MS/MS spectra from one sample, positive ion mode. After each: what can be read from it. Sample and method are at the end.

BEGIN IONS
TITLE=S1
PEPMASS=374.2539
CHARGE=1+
83.0857 11 C6H11+
143.1068 9 C8H15O2+
243.1747 6 C17H23O+
261.1850 42 C17H25O2+
271.1693 10 C18H23O2+
279.1955 20 C17H27O3+
289.1798 100 C18H25O3+
307.1902 68 C18H27O4+
321.2061 24 C19H29O4+
325.2010 9 C18H29O5+
END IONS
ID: Composition C19H36NO6+; not identified further. RT 9.1 min.

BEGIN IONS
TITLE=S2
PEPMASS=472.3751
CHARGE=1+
82.0654 17 C5H8N+
86.0967 20 C5H12N+
142.0864 36 C7H12NO2+
159.1135 13 C7H15N2O2+
281.2589 16 C17H33N2O+
324.2549 16 C19H34NO3+
327.2646 17 C18H35N2O3+
341.2805 100 C19H37N2O3+
454.3647 23 C25H48N3O4+
472.3775 20 C25H50N3O5+ precursor
END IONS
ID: Likely formula C25H49N3O5 ([M+H]+, ion C25H50N3O5+). Likely class: Carboxylic acids and derivatives. RT 9.1 min.

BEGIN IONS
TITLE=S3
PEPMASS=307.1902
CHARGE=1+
83.0856 10
205.1225 17 C13H17O2+
219.1381 11 C14H19O2+
233.1902 16 C16H25O+
243.1743 13 C17H23O+
261.1849 75 C17H25O2+
271.1692 18 C18H23O2+
279.1952 32 C17H27O3+
289.1798 100 C18H25O3+
307.1885 33 C18H27O4+ precursor
END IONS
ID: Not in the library, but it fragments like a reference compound (CC(C(=O)O)=C1CCC2(C)CCC(=O)C(C)C2C1=O) offset by +42.0470 = +C3H6. So [M+H]+ of C18H26O4. The scaffold is a hypothesis. Co-elutes with S1, which gives this ion as a fragment: possibly formed in the source. RT 9.1 min.

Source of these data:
Source given for the study: environmental samples
MS platform: Q Exactive
This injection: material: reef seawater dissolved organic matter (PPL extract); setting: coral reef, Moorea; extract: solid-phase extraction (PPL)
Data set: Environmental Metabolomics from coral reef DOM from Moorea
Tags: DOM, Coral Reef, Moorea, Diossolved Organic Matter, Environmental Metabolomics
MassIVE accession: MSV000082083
